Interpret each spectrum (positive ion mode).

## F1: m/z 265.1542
55.0547 53 C4H7+
72.0810 999 C4H10N+ valine immonium
84.0808 31 C5H10N+ (C9H11NO3 lost)
86.0965 61 C5H12N+ (C9H9NO3 lost)
120.0807 152 C8H10N+ phenylalanine immonium
166.0863 142 C9H12NO2+ (piece *NC(Cc1ccccc1)C(=O)O)
265.1536 23 C14H21N2O3+ precursor
Interpretation: Level 2: Valylphenylalanine | C14H20N2O3 | [M+H]+ | CC(C)C(N)C(=O)NC(Cc1ccccc1)C(=O)O. (Organic acids and derivatives / Carboxylic acids and derivatives). RT 2.2 min.

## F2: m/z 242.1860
69.0701 23
70.0654 82 C4H8N+ (C8H16N2O2 lost)
84.0808 202 C5H10N+ (C7H14N2O2 lost)
86.0964 229 C5H12N+ (C7H12N2O2 lost)
102.0913 31
116.0705 54 C5H10NO2+ (C7H14N2 lost)
129.1021 999 C6H13N2O+ (C6H11NO lost)
130.0862 24
130.1059 33
195.1489 34
197.1647 21
207.1129 32
242.1865 111 C12H24N3O2+ precursor
Interpretation: Composition C12H24N3O2+; not identified further. Class: Carboxylic acids and derivatives. Confidence 0.98. RT 2.3 min.
Structure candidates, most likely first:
- isoleucyl-lysine, CCC(C)C(N)C(=O)NC(CCCCN)C(=O)O as [M+H-H2O]+ 9%
- 3-(4-aminobutyl)-6-(2-methylpropyl)piperazine-2,5-dione, CC(C)CC1NC(=O)C(CCCCN)NC1=O as [M+H]+ 8%
- something else 83%

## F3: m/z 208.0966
120.0807 999 C8H10N+ phenylalanine immonium
121.0840 34
162.0913 112 C10H12NO+ (CH2O2 lost)
166.0862 235 C9H12NO2+ (C2H2O lost)
174.9848 30
184.9691 124
Interpretation: N-acetylphenylalanine, C11H13NO3, [M+H]+, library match (level 2). SMILES CC(=O)NC(Cc1ccccc1)C(=O)O. Class: Organic acids and derivatives / Carboxylic acids and derivatives. RT 2.6 min.

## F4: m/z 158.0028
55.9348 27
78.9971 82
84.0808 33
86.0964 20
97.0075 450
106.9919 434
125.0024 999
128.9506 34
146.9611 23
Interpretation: No annotation. RT 2.3 min.

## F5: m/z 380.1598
85.0397 89 C3H5N2O+
107.0491 31
144.0807 999 C10H10N+
145.0843 45
154.0650 36
156.0807 96 C11H10N+
170.0599 85 C11H8NO+
171.0916 216 C11H11N2+
173.1072 30
182.0600 112 C12H8NO+ (C9H14N2O3 lost)
186.1123 71 C9H16NO3+ (C12H6N2O lost)
363.1339 56 C21H19N2O4+ (NH3 lost)
Interpretation: Likely formula C21H21N3O4 ([M+H]+, ion C21H22N3O4+). Confidence 0.93. RT 2.9 min.
Structure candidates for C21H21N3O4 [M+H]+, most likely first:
- O=C(O)C(Cc1ccc(O)cc1)NC(=O)C1Cc2c([nH]c3ccccc23)CN1 (in silico) 13%
- something else 87%

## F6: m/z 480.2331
86.0964 327 C5H12N+
130.0650 162 C9H8N+
164.1069 466 C10H14NO+
188.0704 388 C11H10NO2+
196.1330 203 C11H18NO2+
205.0970 220 C11H13N2O2+
210.0916 148 C14H12NO+
212.1278 161 C11H18NO3+
230.1385 416 C11H20NO4+
283.1070 200
318.1805 145 C17H24N3O3+ (C6H10O5 lost)
396.1915 999 C22H26N3O4+ (CH8O4 lost)
426.2018 176 C23H28N3O5+ (3 H2O lost)
444.2126 300 C23H30N3O6+ (2 H2O lost)
Interpretation: Likely formula C23H33N3O8 ([M+H]+, ion C23H34N3O8+). Class: Carboxylic acids and derivatives. Confidence 0.91. RT 2.8 min.
Structure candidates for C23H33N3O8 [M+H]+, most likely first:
- CC(C)CC(NCC(=O)C(O)C(O)C(O)CO)C(=O)NC(Cc1c[nH]c2ccccc12)C(=O)O (in silico) 15%
- CCC(C)C(NCC(=O)C(O)C(O)C(O)CO)C(=O)NC(Cc1c[nH]c2ccccc12)C(=O)O (in silico) 4%
- something else 81%

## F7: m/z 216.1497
70.0654 155 C4H8N+ (C9H10N2 lost)
72.0810 882 C4H10N+ (C9H8N2 lost)
84.0808 111 C5H10N+ (C8H8N2 lost)
86.0965 167 C5H12N+ (C8H6N2 lost)
97.0761 104 C5H9N2+ (C8H9N lost)
114.0550 79
114.0913 45
121.0648 98
130.0651 147 C9H8N+ (C4H10N2 lost)
145.0760 999 C9H9N2+ (C4H9N lost)
146.0796 45
199.1229 708 C13H15N2+ (NH3 lost)
200.1263 62
216.1489 393 C13H18N3+ precursor
Interpretation: Composition C13H18N3+; not identified further. Confidence 0.99. RT 2.2 min.

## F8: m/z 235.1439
70.0653 27
72.0810 38
84.0808 98 C5H10N+ (C8H9NO2 lost)
86.0965 71 C5H12N+ (C8H7NO2 lost)
148.1120 999 C10H14N+ (C3H5NO2 lost)
149.1157 47
164.1067 29
175.1229 236 C11H15N2+ (C2H4O2 lost)
176.1070 199 C11H14NO+ (C2H5NO lost)
199.1439 22
212.9644 31
Interpretation: Composition C13H19N2O2+; not identified further. Confidence 0.98. RT 2.7 min.

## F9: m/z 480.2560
72.0810 664 C4H10N+
86.0964 490 C5H12N+
89.0597 231 C4H9O2+
109.0048 593
114.0913 999 C6H12NO+
128.1069 159 C7H14NO+
153.0310 360
185.1647 325 C10H21N2O+
212.1279 127 C11H18NO3+
213.1596 215 C11H21N2O2+
227.1754 741 C12H23N2O2+
255.1701 364 C13H23N2O3+
311.1958 124 C16H27N2O4+ (C4H11NO6 lost)
360.2132 146 C16H30N3O6+ (C4H8O4 lost)
Interpretation: Likely formula C20H37N3O10 ([M+H]+, ion C20H38N3O10+). Confidence 0.91. RT 2.3 min.

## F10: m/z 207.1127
73.0650 12
84.0809 10
84.9597 47
86.0965 13 C5H12N+ (C6H3NO2 lost)
112.0756 15 C6H10NO+ (C5H5NO lost)
125.9862 9
130.0650 20 C9H8N+ (C2H7NO2 lost)
143.9967 16
161.1073 311 C10H13N2+ (CH2O2 lost)
162.1147 39 C10H14N2+•
174.9848 30
179.1177 32 C10H15N2O+ (CO lost)
184.9691 112
207.1127 999 C11H15N2O2+ precursor
Interpretation: Likely formula C11H14N2O2 ([M+H]+, ion C11H15N2O2+). Confidence 0.90. RT 2.8 min.

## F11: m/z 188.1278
57.0339 64 C3H5O+ (C6H13NO2 lost)
84.0808 27
86.0964 999 C5H12N+ (C4H6O3 lost)
87.0996 29
132.1017 334 C6H14NO2+ (C3H4O lost)
142.1225 102 C8H16NO+ (CH2O2 lost)
146.0598 32
Interpretation: Likely formula C9H17NO3 ([M+H]+, ion C9H18NO3+). Class: Carboxylic acids and derivatives. Confidence 0.98. RT 2.7 min.
Structure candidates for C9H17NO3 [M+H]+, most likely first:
- 4-methyl-2-(propanoylamino)pentanoic acid, CCC(=O)NC(CC(C)C)C(=O)O 22%
- something else 78%

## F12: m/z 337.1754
70.0654 47 C4H8N+
72.0810 26 C4H10N+
86.0965 126 C5H12N+
89.0597 94
120.0807 84 C8H10N+
132.0807 290
133.0855 48
175.1228 34 C11H15N2+ (C6H10O5 lost)
177.1000 20
178.0861 999 C10H12NO2+ (C7H13NO3 lost)
179.0896 50
320.1964 79
337.1720 41 C17H25N2O5+ precursor
Interpretation: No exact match. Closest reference: H-Tyr-Leu-OH, CC(C)CC(NC(=O)C(N)Cc1ccc(O)cc1)C(=O)O ([M+H]+ 295.1652), shifted by +42.0106 (+C2H2O). (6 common, 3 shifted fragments) So [M+H]+ of C17H24N2O5. The link is tentative. RT 2.9 min.

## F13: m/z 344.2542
70.0653 27
72.0810 106 C4H10N+
86.0964 999 C5H12N+
89.0597 211
128.1069 40 C7H14NO+
133.0858 119
185.1647 131 C10H21N2O+ (C7H13NO3 lost)
199.1803 405 C11H23N2O+ (C6H11NO3 lost)
200.1278 31
200.1835 26
213.1595 37
227.1753 113 C12H23N2O2+ (C5H11NO2 lost)
231.1702 32
327.2005 39
Interpretation: Likely formula C17H33N3O4 ([M+H]+, ion C17H34N3O4+). Class: Polypeptides. Confidence 0.91. RT 2.9 min.

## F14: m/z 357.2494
84.0808 167 C5H10N+
86.0964 92 C5H12N+
87.0441 25
89.0597 68
103.0389 95 C4H7O3+
116.0705 133 C5H10NO2+
129.1021 999 C6H13N2O+
130.1058 30
133.0858 44
197.1647 70 C11H21N2O+ (C6H12N2O3 lost)
224.1755 27
229.1544 41 C11H21N2O3+ (C6H12N2O lost)
242.1861 138 C12H24N3O2+ (C5H9NO2 lost)
357.2501 49 C17H33N4O4+ precursor
Interpretation: Likely formula C17H32N4O4 ([M+H]+, ion C17H33N4O4+). Confidence 0.99. RT 2.2 min.

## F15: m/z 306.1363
84.0809 127 C5H10N+
86.0965 249 C5H12N+
88.0393 170 C3H6NO2+
93.0698 126 C7H9+
107.0855 999 C8H11+ (C5H13NO5S lost)
121.1012 174 C9H13+ (C4H11NO5S lost)
122.0270 129 C3H8NO2S+ (C10H16O3 lost)
123.0799 180 C8H11O+ (C5H13NO4S lost)
124.0870 177
139.0389 250 C7H7O3+ (C6H17NO2S lost)
144.0807 131 C10H10N+ (C3H14O5S lost)
149.0961 783 C10H13O+ (C3H11NO4S lost)
167.1066 297 C10H15O2+ (C3H9NO3S lost)
204.0438 241
Interpretation: Likely formula C13H23NO5S ([M+H]+, ion C13H24NO5S+). Class: Carboxylic acids and derivatives. Confidence 0.90. RT 2.2 min.

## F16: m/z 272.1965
58.0530 213
72.0810 169 C4H10N+
84.0808 192 C5H10N+ (C8H16N2O3 lost)
86.0964 491 C5H12N+ (C8H14N2O3 lost)
96.0807 155 C6H10N+ (C7H16N2O3 lost)
98.0963 124 C6H12N+ (C7H14N2O3 lost)
110.0963 241 C7H12N+ (C6H14N2O3 lost)
113.1072 999 C6H13N2+ (C7H13NO3 lost)
114.0913 115 C6H12NO+ (C7H14N2O2 lost)
127.1228 986 C7H15N2+ (C6H11NO3 lost)
155.1177 121 C8H15N2O+ (C5H11NO2 lost)
209.1646 225 C12H21N2O+ (CH5NO2 lost)
227.1753 415 C12H23N2O2+ (CH3NO lost)
255.1700 186 C13H23N2O3+ (NH3 lost)
Interpretation: Ion formula probably C13H26N3O3+. Class: Carboxylic acids and derivatives. Confidence 0.59. RT 2.6 min.

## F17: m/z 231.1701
55.0547 45 C4H7+ (C7H16N2O3 lost)
69.0701 35
70.0653 49 C4H8N+ (C7H15NO3 lost)
72.0810 961 C4H10N+ (C7H13NO3 lost)
84.0808 105 C5H10N+ (C6H13NO3 lost)
85.0284 32
86.0964 999 C5H12N+ (C6H11NO3 lost)
91.0541 27
132.1018 49 C6H14NO2+ (C5H9NO lost)
157.1337 37
160.1331 70
164.9993 35
208.9550 36
231.1696 66 C11H23N2O3+ precursor
Interpretation: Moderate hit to ValylIsoleucine, CCC(C)C(NC(=O)C(N)C(C)C)C(=O)O; C11H22N2O3 as [M+H]+. The formula is firmer than the structure. Alternative with the same formula: Leucylvaline (CC(C)CC(N)C(=O)NC(C(=O)O)C(C)C). Compound class: Organic acids and derivatives > Carboxylic acids and derivatives. RT 2.7 min.

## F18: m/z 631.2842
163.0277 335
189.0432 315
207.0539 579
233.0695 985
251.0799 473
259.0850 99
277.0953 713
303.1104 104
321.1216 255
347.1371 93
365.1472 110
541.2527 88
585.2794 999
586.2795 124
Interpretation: Unknown. RT 2.9 min.

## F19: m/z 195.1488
69.0701 49 C5H9+ (C6H10N2O lost)
80.0495 66 C5H6N+ (C6H13NO lost)
82.0652 59 C5H8N+ (C6H11NO lost)
84.0808 160 C5H10N+ (C6H9NO lost)
86.0964 544 C5H12N+ (C6H7NO lost)
89.0597 140
94.0650 88 C6H8N+ (C5H11NO lost)
122.0599 77 C7H8NO+ (C4H11N lost)
136.1120 999 C9H14N+ (C2H5NO lost)
150.1277 698 C10H16N+ (CH3NO lost)
153.1385 674 C9H17N2+ (C2H2O lost)
167.1542 373 C10H19N2+ (CO lost)
178.1224 90 C11H16NO+ (NH3 lost)
195.1490 659 C11H19N2O+ precursor
Interpretation: Composition C11H19N2O+; not identified further. Confidence 0.97. RT 2.6 min.

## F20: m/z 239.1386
70.0654 37
81.0336 44 C5H5O+ (C7H14N2O2 lost)
84.0808 152 C5H10N+ (C7H9NO3 lost)
86.0965 66 C5H12N+ (C7H7NO3 lost)
89.0597 482
107.0603 38
130.0651 91 C9H8N+ (C3H11NO3 lost)
133.0857 165
134.0964 164 C9H12N+ (C3H7NO3 lost)
175.1229 393 C11H15N2+ (CH2O2 + H2O lost)
197.1284 73 C10H17N2O2+ (C2H2O lost)
221.1285 999 C12H17N2O2+ (H2O lost)
222.1319 71
239.1391 241 C12H19N2O3+ precursor
Interpretation: Likely formula C12H18N2O3 ([M+H]+, ion C12H19N2O3+). Class: Carboxylic acids and derivatives. Confidence 0.90. RT 2.2 min.

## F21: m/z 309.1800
55.0547 55 C4H7+
72.0810 819 C4H10N+
86.0963 32
119.0491 47 C8H7O+ (C8H18N2O3 lost)
136.0756 733 C8H10NO+ (C8H15NO3 lost)
137.0791 35
147.0439 40 C9H7O2+ (C7H18N2O2 lost)
151.0753 130 C9H11O2+ (C7H14N2O2 lost)
151.1229 43
193.0858 443 C11H13O3+ (C5H12N2O lost)
210.1124 999 C11H16NO3+ (C5H9NO lost)
211.1157 56
235.1440 51 C13H19N2O2+ (C3H6O2 lost)
309.1783 51 C16H25N2O4+ precursor
Interpretation: Level 3: related to the [M+H]+ ion of Val-Tyr, CC(C)C(N)C(=O)NC(Cc1ccc(O)cc1)C(=O)O, with +C2H4 (+28.0313 Da). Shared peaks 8, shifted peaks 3. That gives C16H24N2O4 ([M+H]+). The scaffold is a hypothesis. RT 2.9 min.

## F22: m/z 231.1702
55.0547 48 C4H7+ (C7H16N2O3 lost)
69.0701 22
72.0810 999 C4H10N+ (C7H13NO3 lost)
86.0964 760 C5H12N+ (C6H11NO3 lost)
87.0997 20
132.1018 49 C6H14NO2+ (C5H9NO lost)
144.0443 25
158.0964 26
185.1647 27 C10H21N2O+ (CH2O2 lost)
231.1701 58 C11H23N2O3+ precursor
Interpretation: [M+H]+, C11H22N2O3, CCC(C)C(NC(=O)C(N)C(C)C)C(=O)O, ValylIsoleucine [level 2] No standard was run, so an isomer is possible. (Organic acids and derivatives / Carboxylic acids and derivatives). RT 2.2 min.

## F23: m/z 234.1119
70.0654 61 C4H8N+ (C9H8O3 lost)
72.0810 82 C4H10N+ (C9H6O3 lost)
84.0808 38
84.9598 29
86.0965 112 C5H12N+ (C8H4O3 lost)
93.0698 37
116.0705 22
121.0647 999 C8H9O+ (C5H7NO2 lost)
122.0680 39
Interpretation: Likely formula C13H15NO3 ([M+H]+, ion C13H16NO3+). Confidence 0.80. RT 2.0 min.
Structure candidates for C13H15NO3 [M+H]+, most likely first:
- 1-[2-(4-hydroxyphenyl)ethyl]piperidine-2,6-dione, O=C1CCCC(=O)N1CCc1ccc(O)cc1 22%
- something else 78%

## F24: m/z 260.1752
69.0702 51 C5H9+ (C10H13N3O lost)
70.0654 86 C4H8N+ (C11H14N2O lost)
72.0810 59 C4H10N+ (C11H12N2O lost)
84.0808 414 C5H10N+ (C10H12N2O lost)
86.0964 999 C5H12N+ (C10H10N2O lost)
98.0963 539 C6H12N+ (C9H10N2O lost)
114.0549 42
120.0806 59 C8H10N+ (C7H12N2O lost)
129.1021 88 C6H13N2O+ (C9H9N lost)
130.0651 61 C9H8N+ (C6H14N2O lost)
236.9478 121
242.1649 117 C15H20N3+ (H2O lost)
243.1484 130 C15H19N2O+ (NH3 lost)
260.1748 177 C15H22N3O+ precursor
Interpretation: Likely formula C15H21N3O ([M+H]+, ion C15H22N3O+). Confidence 0.97. RT 2.9 min.
Structure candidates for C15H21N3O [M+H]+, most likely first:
- NCCCCCNCC(=O)c1c[nH]c2ccccc12 (in silico) 15%
- something else 85%

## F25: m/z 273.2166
69.0701 81 C5H9+
84.0808 29
86.0964 999 C5H12N+ (C9H17NO3 lost)
87.0996 26
97.1011 24
103.1229 47 C5H15N2+ (C9H14O3 lost)
125.0960 28
152.1069 36
170.1174 91 C9H16NO2+ (C5H13NO lost)
237.1959 195 C14H25N2O+ (2 H2O lost)
238.1796 84 C14H24NO2+ (H2O + NH3 lost)
255.2063 94 C14H27N2O2+ (H2O lost)
256.1897 36
273.2168 875 C14H29N2O3+ precursor
Interpretation: Likely formula C14H28N2O3 ([M+H]+, ion C14H29N2O3+). Class: Fatty Acyls. Confidence 0.99. RT 2.5 min.
Structure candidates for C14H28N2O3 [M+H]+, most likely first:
- NCCCCCNC(=O)CCCCCCCC(=O)O (in silico) 20%
- something else 80%

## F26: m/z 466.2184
86.0964 351 C5H12N+
127.0865 338 C6H11N2O+
130.0652 401 C9H8N+
144.0808 773 C10H10N+
156.0808 343 C11H10N+
210.0913 839 C14H12NO+
240.1018 979 C15H14NO2+
258.1122 999 C15H16NO3+
276.1229 393 C15H18NO4+ (C7H14N2O4 lost)
287.1382 568 C16H19N2O3+ (C6H13NO5 lost)
363.0748 666
412.1869 386 C22H26N3O5+ (3 H2O lost)
430.1969 394 C22H28N3O6+ (2 H2O lost)
443.0324 442
Interpretation: Likely formula C22H31N3O8 ([M+H]+, ion C22H32N3O8+). Class: Carboxylic acids and derivatives. Confidence 0.94. RT 2.1 min.

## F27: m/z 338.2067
70.0653 45 C4H8N+
72.0810 43 C4H10N+
86.0964 86 C5H12N+
107.0603 55 C6H7N2+
161.1073 461 C10H13N2+ (C7H15NO4 lost)
163.1227 65 C10H15N2+ (C7H13NO4 lost)
175.1229 194 C11H15N2+ (C6H13NO4 lost)
178.0861 84 C10H12NO2+ (C7H16N2O2 lost)
179.1176 75 C10H15N2O+ (C7H13NO3 lost)
193.1333 52 C11H17N2O+ (C6H11NO3 lost)
274.1906 81 C16H24N3O+ (CH2O2 + H2O lost)
320.1965 999 C17H26N3O3+ (H2O lost)
321.2018 72
338.2069 380 C17H28N3O4+ precursor
Interpretation: Likely formula C17H27N3O4 ([M+H]+, ion C17H28N3O4+). Class: Carboxylic acids and derivatives. Confidence 0.84. RT 2.9 min.

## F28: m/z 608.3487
87.0441 62 C4H7O2+
89.0597 999 C4H9O2+
131.0703 23
133.0859 645
177.1121 159 C8H17O4+
221.1393 21
459.2798 118 C20H43O11+ (C5H11NO4 lost)
Interpretation: Likely formula C25H50O15 ([M+NH4]+, ion C25H54NO15+). Class: Organooxygen compounds. Confidence 0.93. RT 2.7 min.
Structure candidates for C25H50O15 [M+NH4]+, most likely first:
- OCCOCCOCCOCCOCCOCCOCCOCCOCCOCCOC1OCC(O)C(O)C1O (in silico) 13%
- OCCOCCOCCOCCOCCOCCOCCOCCOCCOCCOC1OC(CO)C(O)C1O (in silico) 6%
- O=C(O)OCCOCCOCCOCCOCCOCCOCCOCCOCCOCCOCCOCCO 4%
- something else 77%

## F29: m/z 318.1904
60.0812 235 C3H10N+
72.0809 62 C4H10N+
83.0856 215 C6H11+
84.0808 100 C5H10N+
85.0284 769 C4H5O2+
86.0964 201 C5H12N+
111.0803 199 C7H11O+
139.0752 141 C8H11O2+ (C7H17NO4 lost)
144.1019 74 C7H14NO2+ (C8H14O4 lost)
157.0859 412 C8H13O3+ (C7H15NO3 lost)
158.1175 247 C8H16NO2+ (C7H12O4 lost)
175.0964 747 C8H15O4+ (C7H13NO2 lost)
259.1171 228 C12H19O6+ (C3H9N lost)
318.1904 999 C15H28NO6+ precursor
Interpretation: [M+H]+ of CAR 8:1;O2, C15H27NO6 (rule-based lipid annotation). RT 2.3 min.

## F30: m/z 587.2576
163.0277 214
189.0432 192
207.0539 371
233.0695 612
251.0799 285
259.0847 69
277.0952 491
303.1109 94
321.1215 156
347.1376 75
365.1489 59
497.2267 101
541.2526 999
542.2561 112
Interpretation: No annotation. RT 2.8 min.

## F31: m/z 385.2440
70.0654 802 C4H8N+
86.0965 195 C5H12N+
87.0441 287 C4H7O2+
89.0597 124
103.0389 69 C4H7O3+
127.0865 175 C6H11N2O+
131.0702 59 C6H11O3+
133.0858 65
155.0814 178 C7H11N2O2+
169.1335 72 C9H17N2O+
175.0967 40
215.1391 999 C10H19N2O3+ (C8H14N2O2 lost)
216.1424 60
272.1600 137 C12H22N3O4+ (C6H11NO lost)
Interpretation: Likely formula C18H32N4O5 ([M+H]+, ion C18H33N4O5+). Class: Polypeptides. Confidence 0.94. RT 2.5 min.
Structure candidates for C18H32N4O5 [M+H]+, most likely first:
- CCC(C)C(NC(=O)CN)C(=O)N1CCCC1C(=O)NC(C(=O)O)C(C)C (in silico) 13%
- CC(C)CC(NC(=O)CN)C(=O)N1CCCC1C(=O)NC(C(=O)O)C(C)C (in silico) 5%
- something else 82%

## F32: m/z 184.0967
84.9597 521
86.0964 100 C5H12N+ (C4H2O3 lost)
102.9702 112
110.0600 96 C6H8NO+ (C3H6O2 lost)
113.9636 164
121.0227 67
124.0757 999 C7H10NO+ (C2H4O2 lost)
131.9742 76
138.0913 254 C8H12NO+ (CH2O2 lost)
143.9967 87
161.0647 76
162.0073 79
166.0862 264 C9H12NO2+ (H2O lost)
184.0968 526 C9H14NO3+ precursor
Interpretation: Composition C9H14NO3+; not identified further. Confidence 1.00. RT 2.2 min.

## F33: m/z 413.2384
70.0654 49
72.0810 31
86.0965 43
87.0441 999 C4H7O2+
89.0597 250 C4H9O2+
115.0752 24
131.0703 24
133.0859 129
177.1121 20
273.1233 28
Interpretation: Likely formula C18H36O10 ([M+H]+, ion C18H37O10+). Confidence 0.95. RT 2.9 min.
Structure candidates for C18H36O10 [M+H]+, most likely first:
- CC(=O)OCCOCCOCCOCCOCCOCCOCCOCCO (in silico) 15%
- OCCOCCOCCOC=COCCOCCOCCOCCOCCO 8%
- COC(=O)CCOCCOCCOCCOCCOCCOCCOCCO 7%
- something else 70%

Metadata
Species: Homo sapiens
Instrument: Q Exactive
Study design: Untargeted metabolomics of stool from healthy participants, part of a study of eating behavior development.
Sample metadata: method: C18 RP-UHPLC, Q Exactive, positive mode; clinical group: healthy; extract: ethanol-water (9:1); material: stool
Title: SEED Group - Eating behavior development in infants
